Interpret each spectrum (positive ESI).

{"Title": "F1", "PrecMz": 236.1127, "PrecursorCharge": "1+", "x": [218.1026, 236.1122, 200.0916, 87.0441, 86.0602, 182.0811, 98.0600, 97.0284, 218.1371, 190.1100, 137.0710, 128.0704, 101.0596, 84.0809], "height": [100, 39, 36, 31, 24, 21, 16, 15, 13, 12, 10, 9, 9, 9], "label": ["C9H16NO5+ loss of H2O", "C9H18NO6+ (precursor)", "C9H14NO4+ loss of 2 H2O", "C4H7O2+", "C4H8NO+", "C9H12NO3+ loss of 3 H2O", "C5H8NO+", "C5H5O2+", "", "", "", "C6H10NO2+", "C5H9O2+", "C5H10N+"]}
C9H18NO6+; most likely C9H17NO6 as [M+H]+. No structure assigned. Class: Carboxylic acids and derivatives. Retention time: 0.3 min.

{"Title": "F2", "PrecMz": 222.0970, "PrecursorCharge": "1+", "x": [222.0962, 204.0863, 186.0761, 87.0441, 123.0552, 140.0706, 176.0936, 168.0656, 86.0602, 204.1233, 72.0811, 102.0549, 177.1020, 158.0812], "height": [100, 90, 84, 83, 81, 50, 49, 49, 43, 39, 39, 39, 38, 34], "label": ["C8H16NO6+ (precursor)", "C8H14NO5+ loss of H2O", "C8H12NO4+ loss of 2 H2O", "C4H7O2+", "", "C7H10NO2+ loss of CH6O4", "", "C8H10NO3+ loss of 3 H2O", "C4H8NO+", "", "C4H10N+", "C4H8NO2+", "", "C7H12NO3+ loss of CH2O2 + H2O"]}
C8H16NO6+; most likely C8H15NO6 as [M+H]+. No structure assigned. Retention time: 0.3 min.

{"Title": "F3", "PrecMz": 185.1284, "PrecursorCharge": "1+", "x": [185.1282, 138.0912, 86.0965, 125.0709, 167.0803, 166.0865, 101.0598, 140.1069, 139.1226, 140.0705, 138.0550, 112.0757, 139.0948, 124.0757], "height": [100, 36, 31, 30, 23, 17, 17, 16, 14, 13, 11, 10, 10, 10], "label": ["C9H17N2O2+ (precursor)", "C8H12NO+ loss of CH5NO", "C5H12N+ loss of C4H5NO2", "C6H9N2O+ loss of C3H8O", "", "", "C5H9O2+ loss of C4H8N2", "C8H14NO+ loss of CH3NO", "C8H15N2+ loss of CH2O2", "C7H10NO2+ loss of C2H7N", "", "C6H10NO+ loss of C3H7NO", "", "C7H10NO+ loss of C2H7NO"]}
Composition C9H17N2O2+; not identified further. Retention time: 0.5 min.

{"Title": "F4", "PrecMz": 251.1388, "PrecursorCharge": "1+", "x": [251.1391, 87.0440, 152.0706, 136.0614, 101.0597, 55.0547, 165.1017, 72.0809, 70.0654, 151.0866, 234.1118, 83.0493, 84.0806, 150.0912], "height": [100, 11, 10, 9, 8, 7, 7, 5, 5, 5, 5, 4, 4, 4], "label": ["C13H19N2O3+ (precursor)", "C4H7O2+", "C8H10NO2+ loss of C5H9NO", "", "C5H9O2+", "C4H7+", "C9H13N2O+ loss of C4H6O2", "C4H10N+", "C4H8N+", "C8H11N2O+", "C13H16NO3+ loss of NH3", "C5H7O+", "C5H10N+", "C9H12NO+"]}
Composition C13H19N2O3+; not identified further. Retention time: 0.5 min.
Ranked candidates: Cc1ncc(CO)c(CNC(C(=O)O)C(C)C)c1O as [M+H-H2O]+ 0.16; Bohemamine D, CC(C)=CC(=O)NC1=CC(=O)C2(O)CCC(C)N12 as [M+H]+ 0.13; 3-methyl-2-(3-pyridin-3-ylpropanoylamino)butanoic acid, CC(C)C(NC(=O)CCc1cccnc1)C(=O)O as [M+H]+ 0.04; none of these 0.67

{"Title": "F5", "PrecMz": 259.2380, "PrecursorCharge": "1+", "x": [259.2381, 140.1434, 241.2278, 86.0963, 84.0810, 158.1536, 170.1546, 72.0812, 101.0598, 85.0648], "height": [100, 33, 32, 23, 17, 12, 11, 10, 9, 7], "label": ["C14H31N2O2+ (precursor)", "C9H18N+", "C14H29N2O+ loss of H2O", "C5H12N+", "C5H10N+", "C9H20NO+", "C10H20NO+ loss of C4H11NO", "C4H10N+", "C5H9O2+", "C5H9O+"]}
C14H31N2O2+; most likely C14H30N2O2 as [M+H]+. No structure assigned. Retention time: 2.2 min.

{"Title": "F6", "PrecMz": 286.2013, "PrecursorCharge": "1+", "x": [286.2026, 112.0758, 109.1011, 101.0597, 84.0810, 142.0861, 113.1073, 114.0915, 268.1912, 100.0759, 241.2029, 95.0490, 173.1386, 130.0864], "height": [100, 25, 22, 20, 15, 13, 12, 11, 11, 9, 9, 7, 7, 7], "label": ["C15H28NO4+ (precursor)", "C6H10NO+", "C8H13+", "C5H9O2+", "C5H10N+", "C7H12NO2+", "", "C6H12NO+", "C15H26NO3+ loss of H2O", "C5H10NO+", "", "C6H7O+", "", "C6H12NO2+"]}
Composition C15H28NO4+; not identified further. Retention time: 2.3 min.

{"Title": "F7", "PrecMz": 294.1696, "PrecursorCharge": "1+", "x": [294.1700, 208.1331, 190.1225, 87.0443, 97.9904, 134.0975, 139.8489, 153.8261], "height": [100, 22, 19, 13, 8, 7, 7, 7], "label": ["C16H24NO4+ (precursor)", "C12H18NO2+ loss of C4H6O2", "C12H16NO+", "C4H7O2+", "", "", "", ""]}
Composition C16H24NO4+; not identified further. Retention time: 2.3 min.

{"Title": "F8", "PrecMz": 256.1331, "PrecursorCharge": "1+", "x": [256.1330, 156.0808, 101.0598, 55.0547, 140.0681, 156.0479, 214.0897, 174.8285, 180.1760, 217.8833, 73.0059], "height": [100, 91, 28, 21, 20, 7, 5, 5, 5, 4, 4], "label": ["C16H18NO2+ (precursor)", "C11H10N+", "C5H9O2+", "C4H7+", "", "", "", "", "", "", ""]}
C16H18NO2+; most likely C16H18NO2 as [M]+. No structure assigned. Class: Pyridines and derivatives. Retention time: 2.4 min.
Ranked candidates for C16H18NO2 [M]+: O=C(O)CCCC[n+]1ccc(-c2ccccc2)cc1 (in silico) 0.18; O=C(O)CCCC[n+]1cccc(-c2ccccc2)c1 (in silico) 0.03; none of these 0.79

{"Title": "F9", "PrecMz": 281.1862, "PrecursorCharge": "1+", "x": [264.1597, 281.1854, 236.1274, 265.1613, 93.9742], "height": [100, 25, 8, 7, 6], "label": ["C15H22NO3+ loss of NH3", "C15H25N2O3+ (precursor)", "C13H18NO3+ loss of C2H7N", "", ""]}
Composition C15H25N2O3+; not identified further. Retention time: 2.5 min.
Ranked candidates for C15H21NO3 [M+NH4]+: Hydroxypethidine, CCOC(=O)C1(c2cccc(O)c2)CCN(C)CC1 0.17; none of these 0.83

{"Title": "F10", "PrecMz": 317.1012, "PrecursorCharge": "1+", "x": [271.0963, 225.0912, 253.0858, 257.0811, 299.0904, 272.0994, 211.0755, 197.0966, 258.0854, 210.0677, 207.0811, 226.0953, 77.9934, 268.8504], "height": [100, 65, 65, 48, 20, 11, 10, 6, 6, 6, 6, 5, 5, 5], "label": ["C16H15O4+ loss of CH2O2", "C15H13O2+ loss of C2H4O4", "C16H13O3+ loss of CH2O2 + H2O", "C15H13O4+ loss of C2H4O2", "", "", "C14H11O2+", "C14H13O+", "", "", "C15H11O+", "", "", ""]}
C17H17O6+; most likely C17H16O6 as [M+H]+. No structure assigned. Retention time: 3.2 min.
Ranked candidates for C17H16O6 [M+H]+: O=C(O)Cc1cc(Cc2ccc(O)c(CC(=O)O)c2)ccc1O 0.10; CC1(C)OC(CC(=O)O)CC2=C1C(=O)c1c(O)cccc1C2=O 0.06; none of these 0.84

{"Title": "F11", "PrecMz": 312.1805, "PrecursorCharge": "1+", "x": [312.1813, 178.0862, 249.0911, 276.1594, 258.1487, 175.0754, 208.1328, 266.1755, 123.0439, 267.1017, 219.0645, 247.0754, 110.0604, 266.0887], "height": [100, 93, 89, 69, 60, 51, 44, 27, 25, 25, 24, 24, 23, 20], "label": ["C16H26NO5+ (precursor)", "C10H12NO2+", "", "C16H22NO3+ loss of 2 H2O", "C16H20NO2+ loss of 3 H2O", "", "C12H18NO2+", "C15H24NO3+ loss of CH2O2", "C7H7O2+", "", "", "", "C6H8NO+", ""]}
Composition C16H26NO5+; not identified further. Another ion of the same compound would help confirm this. Retention time: 3.3 min.

{"Title": "F12", "PrecMz": 330.1910, "PrecursorCharge": "1+", "x": [86.0602, 227.1277, 191.1066, 163.1119, 181.1219, 111.0442, 104.0705, 312.2542, 209.1174, 109.1012, 153.1280, 145.1014, 130.1226, 312.1823], "height": [100, 55, 49, 46, 42, 31, 27, 21, 18, 14, 12, 10, 9, 8], "label": ["C4H8NO+", "C12H19O4+", "", "C11H15O+", "C11H17O2+", "C6H7O2+", "C4H10NO2+", "", "C12H17O3+", "C8H13+", "C10H17O+", "C11H13+", "C7H16NO+", ""]}
C16H28NO6+; most likely C16H27NO6 as [M+H]+. No structure assigned. Class: Carboxylic acids and derivatives. Retention time: 3.3 min.

{"Title": "F13", "PrecMz": 472.3743, "PrecursorCharge": "1+", "x": [472.3749, 114.0913, 454.3633, 86.0965, 199.1808, 140.1430, 395.3276, 72.0810, 455.3678, 154.8837, 386.8429, 433.3834, 458.2188, 127.1023], "height": [100, 35, 30, 21, 20, 9, 8, 8, 6, 3, 3, 3, 3, 3], "label": ["C25H50N3O5+ (precursor)", "C6H12NO+", "C25H48N3O4+ loss of H2O", "C5H12N+", "C11H23N2O+", "C9H18N+", "C23H43N2O3+ loss of C2H7NO2", "C4H10N+", "", "", "", "", "", ""]}
Formula C25H49N3O5 ([M+H]+), rings plus double bonds: 3. No structure assigned. Retention time: 3.3 min.

{"Title": "F14", "PrecMz": 320.1856, "PrecursorCharge": "1+", "x": [302.1751, 320.1858, 303.1795, 239.0702, 274.1814, 230.1537, 190.0865], "height": [100, 78, 10, 6, 5, 5, 2], "label": ["C18H24NO3+ loss of H2O", "C18H26NO4+ (precursor)", "", "", "", "C15H20NO+ loss of C3H6O3", ""]}
Composition C18H26NO4+; not identified further. Retention time: 3.3 min.
Ranked candidates for C18H25NO4 [M+H]+: CC1=CC2(CCCCN3C(C4CC(C)C(=O)O4)CCC32)OC1=O 0.13; none of these 0.87

{"Title": "F15", "PrecMz": 484.3742, "PrecursorCharge": "1+", "x": [484.3735, 86.0965, 216.2071, 114.0914, 199.1803, 466.3625, 140.1433, 407.3271, 72.0809, 156.0764, 140.0680, 110.0711, 72.0445, 336.2525], "height": [100, 41, 39, 38, 27, 22, 10, 7, 6, 6, 5, 5, 4, 4], "label": ["C26H50N3O5+ (precursor)", "C5H12N+", "C11H26N3O+", "C6H12NO+", "C11H23N2O+", "C26H48N3O4+ loss of H2O", "C9H18N+", "C24H43N2O3+ loss of C2H7NO2", "C4H10N+", "C6H10N3O2+", "", "C5H8N3+", "C3H6NO+", "C20H34NO3+"]}
Ion formula probably C26H50N3O5+. Retention time: 3.7 min.

{"Title": "F16", "PrecMz": 450.2959, "PrecursorCharge": "1+", "x": [450.2957, 110.0712, 156.0767, 404.2906, 95.0603, 112.0867, 83.0604, 81.0699, 95.0854, 405.2957, 93.0700, 67.0543, 404.0828, 391.1461], "height": [100, 61, 29, 15, 7, 6, 5, 3, 2, 2, 2, 2, 2, 1], "label": ["C24H40N3O5+ (precursor)", "C5H8N3+", "C6H10N3O2+", "C23H38N3O3+ loss of CH2O2", "C5H7N2+", "C5H10N3+", "C4H7N2+", "C6H9+", "C7H11+", "", "", "", "", ""]}
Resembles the [M+H]+ spectrum of FA 18:2 amide of histidine (m/z 418.3064); the precursor differs by +O2. 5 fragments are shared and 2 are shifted. That gives C24H39N3O5 ([M+H]+). Likely change: two more oxygens. Treat the relationship as a lead only. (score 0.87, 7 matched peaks). Retention time: 3.9 min.

{"Title": "F17", "PrecMz": 425.2083, "PrecursorCharge": "1+", "x": [177.0546, 147.0438, 145.0283, 249.1594, 279.1694, 367.2099], "height": [100, 48, 26, 24, 23, 8], "label": ["C10H9O3+", "C9H7O2+", "C9H5O2+", "C14H21N2O2+", "C15H23N2O3+", ""]}
C24H29N2O5+; most likely C24H28N2O5 as [M+H]+. No structure assigned. Class: Cinnamic acids and derivatives. Retention time: 3.9 min.
Ranked candidates for C24H28N2O5 [M+H]+: COc1cc(C=CC(=O)NCCCCCNC(=O)C=Cc2ccc(O)cc2)ccc1O (in silico) 0.22; none of these 0.78

{"Title": "F18", "PrecMz": 323.2578, "PrecursorCharge": "1+", "x": [123.1167, 81.0700, 139.1120, 121.1010, 69.0702, 95.0856, 157.1226, 107.0854, 109.1011, 323.2585, 97.1013, 93.0699, 111.1169, 149.1323], "height": [100, 49, 42, 38, 36, 31, 31, 26, 25, 25, 24, 23, 22, 20], "label": ["C9H15+", "C6H9+", "C9H15O+", "C9H13+", "C5H9+", "C7H11+", "", "C8H11+", "C8H13+", "C20H35O3+ (precursor)", "C7H13+", "C7H9+", "C8H15+", "C11H17+"]}
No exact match. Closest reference: FA 18:1;O2 ([M+H-H2O]+ 297.2424), shifted by +26.0157 (+C2H2). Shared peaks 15, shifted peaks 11. That gives C20H35O3+. The link is tentative. Retention time: 4.4 min.

{"Title": "F19", "PrecMz": 231.1589, "PrecursorCharge": "1+", "x": [149.1326, 231.1586, 167.1429, 97.0648, 69.0703, 93.0699, 83.0858, 159.1168, 175.0151, 81.0700, 67.0545, 95.0854, 57.0704, 213.1482], "height": [100, 59, 40, 23, 22, 22, 21, 19, 18, 16, 11, 10, 10, 9], "label": ["C11H17+ loss of CH6O4", "C12H23O4+ (precursor)", "C11H19O+ loss of CH2O2 + H2O", "C6H9O+", "C5H9+", "C7H9+", "C6H11+", "C12H15+ loss of H8O4", "", "C6H9+", "C5H7+", "C7H11+", "C4H9+", "C12H21O3+ loss of H2O"]}
Level 3: C12H22O4 | [M+H]+ | Dodecanedioic acid or isomer | O=C(O)CCCCCCCCCCC(=O)O Lipid shorthand: FA 12:1;O2. Branching and double-bond position are not determined by this spectrum. Belongs to Fatty Acyls. Retention time: 4.5 min.

{"Title": "F20", "PrecMz": 240.1955, "PrecursorCharge": "1+", "x": [240.1957, 194.1903, 95.0856, 121.1010, 69.0702, 81.0699, 83.0856, 177.1640, 97.1011, 109.1013, 138.1276, 93.0700, 67.0546, 107.0855], "height": [100, 63, 38, 31, 27, 21, 20, 19, 17, 15, 15, 14, 14, 13], "label": ["C14H26NO2+ (precursor)", "C13H24N+ loss of CH2O2", "C7H11+", "C9H13+", "C5H9+", "C6H9+", "C6H11+", "C13H21+ loss of CH5NO2", "C7H13+", "C8H13+", "C9H16N+", "C7H9+", "C5H7+", "C8H11+"]}
Composition C14H26NO2+; not identified further. Retention time: 4.7 min.
Ranked candidates: 14-amino-14-oxotetradecanoic acid, NC(=O)CCCCCCCCCCCCC(=O)O as [M+H-H2O]+ (in silico) 0.11; azacyclopentadecane-2,15-dione, O=C1CCCCCCCCCCCCC(=O)N1 as [M+H]+ 0.09; 13-cyanotridecanoic acid, N#CCCCCCCCCCCCCC(=O)O as [M+H]+ 0.05; none of these 0.75

{"Title": "F21", "PrecMz": 438.2642, "PrecursorCharge": "1+", "x": [438.2634, 420.2528, 103.0542, 272.2010, 290.2111, 131.0485, 107.0490, 334.6512, 79.0548, 77.0569], "height": [100, 28, 9, 7, 7, 7, 5, 5, 4, 4], "label": ["C27H36NO4+ (precursor)", "C27H34NO3+ loss of H2O", "C8H7+", "C18H26NO+", "C18H28NO2+", "C9H7O+", "C7H7O+", "", "C6H7+", ""]}
C27H36NO4+; most likely C27H35NO4 as [M+H]+. No structure assigned. Retention time: 4.7 min.

{"Title": "F22", "PrecMz": 396.2737, "PrecursorCharge": "1+", "x": [378.2634, 360.2541, 396.2735, 334.2368, 332.2592, 361.2557, 350.2675, 342.2412, 126.0314, 379.2665, 209.0776, 304.2291, 391.9261, 204.8196], "height": [100, 73, 36, 27, 23, 15, 14, 13, 11, 10, 9, 8, 8, 7], "label": ["C22H36NO4+ loss of H2O", "C22H34NO3+ loss of 2 H2O", "C22H38NO5+ (precursor)", "C20H32NO3+ loss of C2H6O2", "C21H34NO2+ loss of CH2O2 + H2O", "", "", "", "C6H6O3+•", "", "", "", "", ""]}
Ion formula probably C22H38NO5+. Retention time: 5.2 min.

{"Title": "F23", "PrecMz": 321.2398, "PrecursorCharge": "1+", "x": [321.2397, 95.0858, 134.1051], "height": [100, 7, 5], "label": ["C18H34NaO3+ (precursor)", "C7H11+", ""]}
Composition C18H34NaO3+; not identified further. Another ion of the same compound would help confirm this. Retention time: 6.9 min.

{"Title": "F24", "PrecMz": 298.3463, "PrecursorCharge": "1+", "x": [298.3467, 74.0969, 180.7966, 99.0544], "height": [100, 18, 7, 6], "label": ["C20H44N+ (precursor)", "C4H12N+", "", ""]}
Composition C20H44N+; not identified further. Class: Organonitrogen compounds. Retention time: 7.3 min.

{"Title": "F25", "PrecMz": 256.2997, "PrecursorCharge": "1+", "x": [256.2999, 144.1743, 140.0684, 57.0703, 71.0857], "height": [100, 12, 12, 6, 6], "label": ["C17H38N+ (precursor)", "C9H22N+", "", "C4H9+", "C5H11+"]}
Composition C17H38N+; not identified further. Class: Organonitrogen compounds. Retention time: 11.9 min.

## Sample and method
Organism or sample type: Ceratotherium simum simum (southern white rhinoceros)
Mass spectrometer: Q Exactive
Preparation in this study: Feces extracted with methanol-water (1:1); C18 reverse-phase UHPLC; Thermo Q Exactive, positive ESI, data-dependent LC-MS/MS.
This injection: material: feces; method: C18 reverse phase, positive ESI, Q Exactive; setting: zoo; extract: methanol-water (1:1); latitude and longitude as deposited: 32.88 N, 117.23 W; sex: female; health: healthy
Study: SD Zoo - Rhino fecal samples 2019
Accession: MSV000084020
